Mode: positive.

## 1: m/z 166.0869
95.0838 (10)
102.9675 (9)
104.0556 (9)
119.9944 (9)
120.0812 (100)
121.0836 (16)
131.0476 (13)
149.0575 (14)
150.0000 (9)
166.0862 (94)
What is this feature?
Ion C9H12NO2+, likely [M+H]+ of C9H11NO2; structure open. (p = 0.92). Observed at 50 s.
Peak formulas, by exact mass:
  m/z 120.0812 C8H10N+
  m/z 131.0476 C9H7O+
  m/z 166.0862 C9H12NO2+ (precursor)
Structure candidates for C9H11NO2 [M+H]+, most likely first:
  Phenylalanine, NC(Cc1ccccc1)C(=O)O 0.11
  none of these 0.89

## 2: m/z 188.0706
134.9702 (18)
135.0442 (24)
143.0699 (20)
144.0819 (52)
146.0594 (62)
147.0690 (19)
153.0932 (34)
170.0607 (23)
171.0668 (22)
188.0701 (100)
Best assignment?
The ion is C11H10NO2+. (p = 0.99). Observed at 97 s.
Peak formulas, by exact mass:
  m/z 135.0442 C8H7O2+
  m/z 144.0819 C10H10N+
  m/z 146.0594 C9H8NO+
  m/z 170.0607 C11H8NO+
  m/z 188.0701 C11H10NO2+ (precursor)

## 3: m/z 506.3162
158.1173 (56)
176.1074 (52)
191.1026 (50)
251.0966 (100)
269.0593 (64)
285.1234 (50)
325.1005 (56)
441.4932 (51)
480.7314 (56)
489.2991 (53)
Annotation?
Unassigned. Observed at 161 s.

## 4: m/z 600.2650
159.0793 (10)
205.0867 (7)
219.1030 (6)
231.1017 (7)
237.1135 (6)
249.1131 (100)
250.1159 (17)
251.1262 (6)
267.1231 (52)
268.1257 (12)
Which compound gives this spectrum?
Formula C28H38O13, ion [M+NH4]+. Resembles Lyoniresinol 9'-glucoside (COc1cc(C2c3c(cc(OC)c(O)c3OC)CC(CO)C2COC2OC(CO)C(O)C(O)C2O)cc(OC)c1O) but not peak for peak; possibly an isomer. Could also be COc1cc(C2c3c(cc(OC)c(O)c3OC)CC(COC3OC(CO)C(O)C(O)C3O)C2CO)cc(OC)c1O. Compound class: Lignans, neolignans and related compounds / Lignan glycosides. Observed at 164 s.
Peak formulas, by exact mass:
  m/z 159.0793 C11H11O+
  m/z 219.1030 C13H15O3+
  m/z 231.1017 C14H15O3+
  m/z 237.1135 C13H17O4+
  m/z 249.1131 C14H17O4+
  m/z 251.1262 C14H19O4+
  m/z 267.1231 C14H19O5+

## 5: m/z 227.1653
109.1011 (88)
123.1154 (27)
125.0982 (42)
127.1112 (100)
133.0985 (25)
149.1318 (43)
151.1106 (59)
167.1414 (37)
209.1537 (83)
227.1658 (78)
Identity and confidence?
Ion C13H23O3+, likely [M+H]+ of C13H22O3; structure open. (p = 0.91). Observed at 184 s.
Peak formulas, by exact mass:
  m/z 109.1011 C8H13+
  m/z 123.1154 C9H15+
  m/z 127.1112 C8H15O+
  m/z 149.1318 C11H17+
  m/z 151.1106 C10H15O+
  m/z 167.1414 C11H19O+
  m/z 209.1537 C13H21O2+
  m/z 227.1658 C13H23O3+ (precursor)

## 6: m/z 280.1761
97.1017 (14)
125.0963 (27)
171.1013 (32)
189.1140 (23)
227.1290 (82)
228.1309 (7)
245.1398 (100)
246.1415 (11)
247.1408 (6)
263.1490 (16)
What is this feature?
The ion is C12H26NO6+. (p = 1.00). Observed at 185 s.
Peak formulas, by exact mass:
  m/z 97.1017 C7H13+
  m/z 125.0963 C8H13O+
  m/z 171.1013 C9H15O3+
  m/z 227.1290 C12H19O4+
  m/z 245.1398 C12H21O5+
  m/z 263.1490 C12H23O6+

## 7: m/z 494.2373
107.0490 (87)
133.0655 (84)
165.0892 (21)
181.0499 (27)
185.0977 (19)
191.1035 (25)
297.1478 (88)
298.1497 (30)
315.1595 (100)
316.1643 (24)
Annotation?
The ion is C25H36NO9+. (p = 0.97). Observed at 198 s.
Peak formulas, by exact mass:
  m/z 107.0490 C7H7O+
  m/z 133.0655 C9H9O+
  m/z 181.0499 C9H9O4+
  m/z 297.1478 C19H21O3+
  m/z 315.1595 C19H23O4+

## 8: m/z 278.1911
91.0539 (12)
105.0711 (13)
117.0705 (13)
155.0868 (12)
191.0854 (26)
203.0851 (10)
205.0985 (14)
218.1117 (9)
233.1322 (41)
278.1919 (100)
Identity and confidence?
The ion is C20H24N+. Class: Dibenzocycloheptenes. (p = 1.00). Observed at 248 s.
Peak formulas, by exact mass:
  m/z 91.0539 C7H7+
  m/z 105.0711 C8H9+
  m/z 117.0705 C9H9+
  m/z 155.0868 C12H11+
  m/z 191.0854 C15H11+
  m/z 233.1322 C18H17+
  m/z 278.1919 C20H24N+ (precursor)

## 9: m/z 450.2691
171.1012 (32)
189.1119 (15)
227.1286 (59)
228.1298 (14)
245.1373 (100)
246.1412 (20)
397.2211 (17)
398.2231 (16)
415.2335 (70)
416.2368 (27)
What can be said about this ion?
Best ion formula, uncertain: C21H40NO9+. Observed at 263 s.
Peak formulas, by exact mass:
  m/z 171.1012 C9H15O3+
  m/z 189.1119 C9H17O4+
  m/z 227.1286 C12H19O4+
  m/z 245.1373 C12H21O5+
  m/z 397.2211 C21H33O7+
  m/z 415.2335 C21H35O8+

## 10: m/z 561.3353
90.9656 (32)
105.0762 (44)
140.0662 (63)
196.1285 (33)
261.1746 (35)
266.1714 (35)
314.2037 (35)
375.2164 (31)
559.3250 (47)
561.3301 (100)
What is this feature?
Unknown. Observed at 308 s.

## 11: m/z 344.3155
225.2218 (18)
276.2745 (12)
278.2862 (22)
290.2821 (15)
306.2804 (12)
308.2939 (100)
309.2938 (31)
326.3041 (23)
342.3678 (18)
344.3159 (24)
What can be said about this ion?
The ion is C20H42NO3+. (p = 0.97). Observed at 332 s.
Peak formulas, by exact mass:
  m/z 225.2218 C15H29O+
  m/z 278.2862 C19H36N+
  m/z 290.2821 C20H36N+
  m/z 308.2939 C20H38NO+
  m/z 326.3041 C20H40NO2+
  m/z 344.3159 C20H42NO3+ (precursor)

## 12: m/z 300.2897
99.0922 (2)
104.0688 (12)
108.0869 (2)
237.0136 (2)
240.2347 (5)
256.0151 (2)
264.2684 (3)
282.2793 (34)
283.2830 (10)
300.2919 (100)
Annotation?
The ion is C18H38NO2+. (p = 1.00). Observed at 339 s.
Peak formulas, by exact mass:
  m/z 264.2684 C18H34N+
  m/z 282.2793 C18H36NO+
  m/z 300.2919 C18H38NO2+ (precursor)

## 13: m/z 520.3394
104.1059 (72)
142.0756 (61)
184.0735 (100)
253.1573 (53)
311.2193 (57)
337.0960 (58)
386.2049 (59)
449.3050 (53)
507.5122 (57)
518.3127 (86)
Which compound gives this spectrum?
[M+H]+ of LPC 18:2, C26H50NO7P (rule-based lipid annotation). Double-bond position and branching are not determined. Observed at 354 s.
Peak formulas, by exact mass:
  m/z 104.1059 C5H14NO+
  m/z 184.0735 C5H15NO4P+
  m/z 311.2193 C18H31O4+

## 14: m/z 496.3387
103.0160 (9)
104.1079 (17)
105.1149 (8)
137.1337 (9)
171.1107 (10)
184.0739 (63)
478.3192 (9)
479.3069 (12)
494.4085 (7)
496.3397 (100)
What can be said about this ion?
LPC 16:0, C24H50NO7P, [M+H]+; lysophosphatidylcholine by its class-specific fragments. Observed at 363 s.
Peak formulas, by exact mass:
  m/z 104.1079 C5H14NO+
  m/z 137.1337 C10H17+
  m/z 496.3397 C24H51NO7P+ (precursor)

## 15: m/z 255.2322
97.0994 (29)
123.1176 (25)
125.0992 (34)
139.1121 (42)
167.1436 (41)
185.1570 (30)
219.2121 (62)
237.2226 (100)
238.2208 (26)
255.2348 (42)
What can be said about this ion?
The ion is C16H31O2+. (p = 1.00). Observed at 444 s.
Peak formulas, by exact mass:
  m/z 123.1176 C9H15+
  m/z 139.1121 C9H15O+
  m/z 167.1436 C11H19O+
  m/z 219.2121 C16H27+
  m/z 237.2226 C16H29O+

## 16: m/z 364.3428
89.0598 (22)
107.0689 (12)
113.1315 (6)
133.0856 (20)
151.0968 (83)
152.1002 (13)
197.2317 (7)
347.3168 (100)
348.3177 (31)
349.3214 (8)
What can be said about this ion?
Ion C20H46NO4+, likely [M+NH4]+ of C20H42O4; structure open. Class: Organooxygen compounds. (p = 0.94). Observed at 457 s.
Peak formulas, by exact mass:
  m/z 107.0689 C4H11O3+
  m/z 113.1315 C8H17+
  m/z 151.0968 C6H15O4+
  m/z 347.3168 C20H43O4+
Structure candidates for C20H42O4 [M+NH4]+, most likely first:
  2-[2-(2-tetradecoxyethoxy)ethoxy]ethanol, CCCCCCCCCCCCCCOCCOCCOCCO 0.47
  none of these 0.53

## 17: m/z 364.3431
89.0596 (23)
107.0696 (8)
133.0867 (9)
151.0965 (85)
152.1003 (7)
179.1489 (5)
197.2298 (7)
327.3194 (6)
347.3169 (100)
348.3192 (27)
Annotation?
Ion C20H46NO4+, likely [M+NH4]+ of C20H42O4; structure open. (p = 0.94). Observed at 459 s.
Peak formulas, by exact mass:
  m/z 107.0696 C4H11O3+
  m/z 151.0965 C6H15O4+
  m/z 347.3169 C20H43O4+
Structure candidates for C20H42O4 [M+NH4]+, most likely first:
  2-[2-(2-tetradecoxyethoxy)ethoxy]ethanol, CCCCCCCCCCCCCCOCCOCCOCCO 0.47
  none of these 0.53

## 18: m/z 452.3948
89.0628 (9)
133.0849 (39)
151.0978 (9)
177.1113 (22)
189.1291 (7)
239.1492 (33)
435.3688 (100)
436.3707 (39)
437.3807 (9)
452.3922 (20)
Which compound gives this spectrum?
Ion C24H54NO6+, likely [M+NH4]+ of C24H50O6; structure open. Class: Organooxygen compounds. (p = 0.92). Observed at 460 s.
Peak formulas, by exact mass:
  m/z 151.0978 C6H15O4+
  m/z 239.1492 C10H23O6+
  m/z 435.3688 C24H51O6+
  m/z 452.3922 C24H54NO6+ (precursor)
Structure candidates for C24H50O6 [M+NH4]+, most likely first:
  CCCCCCCCCCCCCCOCCOCCOCCOCCOCCO 0.52
  none of these 0.48

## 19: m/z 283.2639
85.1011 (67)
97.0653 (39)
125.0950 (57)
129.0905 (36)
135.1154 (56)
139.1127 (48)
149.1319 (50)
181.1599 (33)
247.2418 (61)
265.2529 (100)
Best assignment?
The ion is C18H35O2+. (p = 1.00). Observed at 481 s.
Peak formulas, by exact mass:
  m/z 85.1011 C6H13+
  m/z 97.0653 C6H9O+
  m/z 125.0950 C8H13O+
  m/z 129.0905 C7H13O2+
  m/z 135.1154 C10H15+
  m/z 139.1127 C9H15O+
  m/z 149.1319 C11H17+
  m/z 181.1599 C12H21O+
  m/z 247.2418 C18H31+
  m/z 265.2529 C18H33O+

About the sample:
Species: Homo sapiens
Mass spectrometer: maXis
Study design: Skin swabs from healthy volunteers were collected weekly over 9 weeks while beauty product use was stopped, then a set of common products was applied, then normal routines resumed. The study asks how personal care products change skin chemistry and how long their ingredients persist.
Material: skin swab, Arm
Time: week 9
Method: C18 positive ESI, maXis Q-TOF
Treatment: personal products resumed
Clinical group: healthy
Title: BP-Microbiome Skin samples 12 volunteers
